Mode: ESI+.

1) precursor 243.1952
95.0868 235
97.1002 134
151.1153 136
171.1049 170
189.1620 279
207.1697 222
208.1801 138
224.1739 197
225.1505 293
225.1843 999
C14H27O3+; most likely C14H26O3 as [M+H]+. No structure assigned. tR 5.2 min.
Peak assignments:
  225.1843 = C14H25O2+ (loss of H2O)
  189.1620 = C14H21+ (loss of 3 H2O)
  97.1002 = C7H13+
Chance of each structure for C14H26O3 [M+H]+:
  6-Ketomyristic acid, CCCCCCCCC(=O)CCCCC(=O)O 14%
  3-oxotetradecanoic acid, CCCCCCCCCCCC(=O)CC(=O)O 8%
  5-decyl-4-hydroxyoxolan-2-one, CCCCCCCCCCC1OC(=O)CC1O 8%
  other 70%

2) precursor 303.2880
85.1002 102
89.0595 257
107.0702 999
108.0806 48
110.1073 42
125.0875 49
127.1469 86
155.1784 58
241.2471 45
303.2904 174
C18H39O3+; most likely C18H38O3 as [M+H]+. No structure assigned. tR 7.5 min.
Peak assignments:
  303.2904 = precursor
  155.1784 = C11H23+
  127.1469 = C9H19+
  107.0702 = C4H11O3+
  85.1002 = C6H13+
Chance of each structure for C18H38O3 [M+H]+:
  2-(2-tetradecoxyethoxy)ethanol, CCCCCCCCCCCCCCOCCOCCO 52%
  other 48%

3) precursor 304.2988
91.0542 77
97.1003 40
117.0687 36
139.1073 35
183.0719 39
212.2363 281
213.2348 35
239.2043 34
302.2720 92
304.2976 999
The ion is C21H38N+. Likely class: Benzene and substituted derivatives. tR 6.0 min.
Peak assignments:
  304.2976 = precursor
  212.2363 = C14H30N+ (loss of C7H8)
  117.0687 = C9H9+
  97.1003 = C7H13+
  91.0542 = C7H7+

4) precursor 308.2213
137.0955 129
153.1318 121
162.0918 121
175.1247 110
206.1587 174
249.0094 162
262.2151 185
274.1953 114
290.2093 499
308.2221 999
C18H30NO3+; most likely C18H29NO3 as [M+H]+. No structure assigned. tR 3.8 min.
Peak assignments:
  308.2221 = precursor
  290.2093 = C18H28NO2+ (loss of H2O)
  262.2151 = C17H28NO+ (loss of CH2O2)
  162.0918 = C10H12NO+
  137.0955 = C9H13O+
Chance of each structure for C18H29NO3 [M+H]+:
  O=C(O)CC1(CN2CC3(CCCCC3)CC2=O)CCCCC1 46%
  other 54%

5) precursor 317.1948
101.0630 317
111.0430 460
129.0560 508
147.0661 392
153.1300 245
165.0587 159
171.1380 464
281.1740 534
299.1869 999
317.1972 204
C16H29O6+; most likely C16H28O6 as [M+H]+. No structure assigned. tR 4.6 min.
Peak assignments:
  317.1972 = precursor
  299.1869 = C16H27O5+ (loss of H2O)
  281.1740 = C16H25O4+ (loss of 2 H2O)
  171.1380 = C10H19O2+
  147.0661 = C6H11O4+
  111.0430 = C6H7O2+
Chance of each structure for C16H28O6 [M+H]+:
  O=C(O)CCCCCCCCCOC(=O)CCCCC(=O)O (in silico) 13%
  CCCCCCCC(CC(=O)O)OC(=O)CCCCC(=O)O (in silico) 4%
  2-hydroxy-2-(5-hydroxynonan-5-yl)-1,3-dioxonane-4,9-dione, CCCCC(O)(CCCC)C1(O)OC(=O)CCCCC(=O)O1 4%
  other 79%

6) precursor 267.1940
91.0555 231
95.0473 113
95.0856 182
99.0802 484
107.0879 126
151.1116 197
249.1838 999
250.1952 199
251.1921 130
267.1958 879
The ion is C16H27O3+. tR 5.5 min.
Peak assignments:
  267.1958 = precursor
  249.1838 = C16H25O2+ (loss of H2O)
  151.1116 = C10H15O+
  99.0802 = C6H11O+
  95.0856 = C7H11+

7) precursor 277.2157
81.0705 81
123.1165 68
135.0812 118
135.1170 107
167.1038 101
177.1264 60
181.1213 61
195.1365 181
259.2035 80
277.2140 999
The ion is C18H29O2+. tR 5.9 min.
Peak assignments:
  277.2140 = precursor
  259.2035 = C18H27O+ (loss of H2O)
  195.1365 = C12H19O2+ (loss of C6H10)
  181.1213 = C11H17O2+ (loss of C7H12)
  177.1264 = C12H17O+
  135.1170 = C10H15+
  135.0812 = C9H11O+
  123.1165 = C9H15+
  81.0705 = C6H9+

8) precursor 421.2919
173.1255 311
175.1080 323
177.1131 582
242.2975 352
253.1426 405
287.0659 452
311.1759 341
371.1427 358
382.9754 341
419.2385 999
Unknown. tR 4.5 min.

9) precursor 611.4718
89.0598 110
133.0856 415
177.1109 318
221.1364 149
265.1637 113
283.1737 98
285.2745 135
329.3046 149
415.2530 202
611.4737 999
C32H67O10+; most likely C32H66O10 as [M+H]+. No structure assigned. Likely class: Organooxygen compounds. tR 7.3 min.
Peak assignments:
  611.4737 = precursor
  415.2530 = C18H39O10+
  329.3046 = C20H41O3+
  283.1737 = C12H27O7+
  265.1637 = C12H25O6+
  221.1364 = C10H21O5+
  177.1109 = C8H17O4+
  133.0856 = C6H13O3+
  89.0598 = C4H9O2+
Chance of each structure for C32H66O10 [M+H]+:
  CCCCCCCCCCCCCCOCCOCCOCCOCCOCCOCCOCCOCCOCCO 18%
  other 82%

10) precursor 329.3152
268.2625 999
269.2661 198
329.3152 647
C19H41N2O2+; most likely C19H40N2O2 as [M+H]+. No structure assigned. tR 5.5 min.
Peak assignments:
  329.3152 = precursor
  268.2625 = C17H34NO+ (loss of C2H7NO)
Chance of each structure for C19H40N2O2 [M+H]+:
  N,N-dimethyl-3-(tetradecanoylamino)propan-1-amine oxide, CCCCCCCCCCCCCC(=O)NCCC[N+](C)(C)[O-] 46%
  other 54%

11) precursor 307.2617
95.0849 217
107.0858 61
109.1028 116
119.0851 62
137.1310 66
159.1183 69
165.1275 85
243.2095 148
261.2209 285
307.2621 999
The ion is C20H35O2+. Likely class: Fatty Acyls. tR 7.1 min.
Peak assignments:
  307.2621 = precursor
  261.2209 = C18H29O+ (loss of C2H6O)
  243.2095 = C18H27+ (loss of C2H8O2)
  165.1275 = C11H17O+
  137.1310 = C10H17+
  119.0851 = C9H11+
  107.0858 = C8H11+
  95.0849 = C7H11+

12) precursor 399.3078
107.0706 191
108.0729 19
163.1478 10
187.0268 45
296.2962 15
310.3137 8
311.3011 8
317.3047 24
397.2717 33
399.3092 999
C21H44NaO5+; most likely C21H44O5 as [M+Na]+. No structure assigned. Another ion of the same compound would help confirm this. tR 7.1 min.
Peak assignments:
  399.3092 = precursor
  317.3047 = C19H41O3+ (loss of C2H3NaO2)
  163.1478 = C12H19+
  107.0706 = C4H11O3+

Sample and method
Organism or sample type: Homo sapiens
Mass spectrometer: maXis
Preparation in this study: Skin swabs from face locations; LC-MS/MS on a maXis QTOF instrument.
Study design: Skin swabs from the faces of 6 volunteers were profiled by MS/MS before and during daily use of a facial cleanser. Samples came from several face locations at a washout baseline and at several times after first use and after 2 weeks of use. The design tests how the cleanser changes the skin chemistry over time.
Sample: treatment: Colgate facial cleanser; material: facial skin swab; time: day 14, 84 hours after use
Data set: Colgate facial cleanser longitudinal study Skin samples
Tags: Facial cleanser, skin, temporal
Accession: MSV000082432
